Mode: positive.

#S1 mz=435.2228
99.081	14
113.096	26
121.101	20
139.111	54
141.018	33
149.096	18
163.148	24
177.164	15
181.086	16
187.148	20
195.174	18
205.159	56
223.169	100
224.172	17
Ion C20H35O10+, likely [M+H]+ of C20H34O10; structure open. Class: Fatty Acyls. Observed at 243 s.
Peaks: m/z 223.169 C14H23O2+; m/z 205.159 C14H21O+; m/z 195.174 C13H23O+; m/z 187.148 C14H19+; m/z 181.086 C10H13O3+; m/z 177.164 C13H21+; m/z 163.148 C12H19+; m/z 149.096 C10H13O+; m/z 141.018 C6H5O4+; m/z 139.111 C9H15O+; m/z 121.101 C9H13+; m/z 113.096 C7H13O+; m/z 99.081 C6H11O+

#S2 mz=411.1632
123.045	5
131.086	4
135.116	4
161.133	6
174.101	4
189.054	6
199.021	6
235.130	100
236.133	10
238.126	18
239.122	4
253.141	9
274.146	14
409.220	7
Ion C18H28NaO9+, likely [M+Na]+ of C18H28O9; structure open. Observed at 244 s.
Peaks: m/z 253.141 C12H22NaO4+; m/z 235.130 C12H20NaO3+; m/z 199.021 C6H8NaO6+; m/z 189.054 C11H9O3+; m/z 161.133 C12H17+; m/z 135.116 C10H15+; m/z 123.045 C7H7O2+

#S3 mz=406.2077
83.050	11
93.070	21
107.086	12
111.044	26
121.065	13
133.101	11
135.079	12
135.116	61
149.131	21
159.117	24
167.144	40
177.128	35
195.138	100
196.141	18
Ion C18H32NO9+, likely [M+NH4]+ of C18H28O9; structure open. Observed at 245 s.
Peaks: m/z 195.138 C12H19O2+; m/z 177.128 C12H17O+; m/z 167.144 C11H19O+; m/z 159.117 C12H15+; m/z 135.116 C10H15+; m/z 135.079 C9H11O+; m/z 133.101 C10H13+; m/z 121.065 C8H9O+; m/z 111.044 C6H7O2+; m/z 107.086 C8H11+; m/z 93.070 C7H9+; m/z 83.050 C5H7O+

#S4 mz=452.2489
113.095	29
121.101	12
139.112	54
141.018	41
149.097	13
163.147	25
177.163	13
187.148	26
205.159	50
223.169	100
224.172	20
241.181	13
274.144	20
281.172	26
Ion C20H38NO10+, likely [M+NH4]+ of C20H34O10; structure open. Observed at 246 s.
Peaks: m/z 223.169 C14H23O2+; m/z 205.159 C14H21O+; m/z 187.148 C14H19+; m/z 177.163 C13H21+; m/z 163.147 C12H19+; m/z 141.018 C6H5O4+; m/z 139.112 C9H15O+; m/z 121.101 C9H13+; m/z 113.095 C7H13O+

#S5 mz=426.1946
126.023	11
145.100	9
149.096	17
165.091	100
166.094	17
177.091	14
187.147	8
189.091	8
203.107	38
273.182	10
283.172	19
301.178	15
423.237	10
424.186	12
The ion is C21H32NO6S+. Observed at 252 s.
Peaks: m/z 283.172 C16H27O2S+; m/z 203.107 C13H15O2+; m/z 189.091 C12H13O2+; m/z 177.091 C11H13O2+; m/z 165.091 C10H13O2+; m/z 149.096 C10H13O+; m/z 145.100 C11H13+

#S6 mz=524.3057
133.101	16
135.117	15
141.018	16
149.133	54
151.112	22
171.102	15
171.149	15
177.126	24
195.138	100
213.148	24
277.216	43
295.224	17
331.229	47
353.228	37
Ion C24H46NO11+, likely [M+NH4]+ of C24H42O11; structure open. Observed at 260 s.
Peaks: m/z 277.216 C18H29O2+; m/z 213.148 C12H21O3+; m/z 195.138 C12H19O2+; m/z 171.102 C9H15O3+; m/z 151.112 C10H15O+; m/z 149.133 C11H17+; m/z 141.018 C6H5O4+; m/z 135.117 C10H15+; m/z 133.101 C10H13+

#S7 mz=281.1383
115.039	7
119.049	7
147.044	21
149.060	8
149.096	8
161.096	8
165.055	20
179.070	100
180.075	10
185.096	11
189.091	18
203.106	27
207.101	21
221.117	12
The ion is C15H21O5+. Observed at 263 s.
Peaks: m/z 221.117 C13H17O3+; m/z 207.101 C12H15O3+; m/z 203.106 C13H15O2+; m/z 189.091 C12H13O2+; m/z 185.096 C13H13O+; m/z 179.070 C10H11O3+; m/z 165.055 C9H9O3+; m/z 161.096 C11H13O+; m/z 149.096 C10H13O+; m/z 149.060 C9H9O2+; m/z 147.044 C9H7O2+; m/z 119.049 C8H7O+; m/z 115.039 C5H7O3+

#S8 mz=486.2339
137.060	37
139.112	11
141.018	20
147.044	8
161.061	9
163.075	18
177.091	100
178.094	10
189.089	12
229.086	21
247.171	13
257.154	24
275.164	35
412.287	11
Ion C23H36NO10+, likely [M+NH4]+ of C23H32O10; structure open. Observed at 263 s.
Peaks: m/z 275.164 C17H23O3+; m/z 257.154 C17H21O2+; m/z 229.086 C14H13O3+; m/z 177.091 C11H13O2+; m/z 163.075 C10H11O2+; m/z 147.044 C9H7O2+; m/z 141.018 C6H5O4+; m/z 139.112 C9H15O+; m/z 137.060 C8H9O2+

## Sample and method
Organism: Homo sapiens
MS platform: maXis
Preparation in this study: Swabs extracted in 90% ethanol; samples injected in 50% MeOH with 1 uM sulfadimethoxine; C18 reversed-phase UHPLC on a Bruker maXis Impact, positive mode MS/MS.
Sample metadata: material: urine; method: C18 RP-UHPLC, positive, Bruker maXis Impact; clinical group: pregnant; treatment: before probiotic supplement
Study: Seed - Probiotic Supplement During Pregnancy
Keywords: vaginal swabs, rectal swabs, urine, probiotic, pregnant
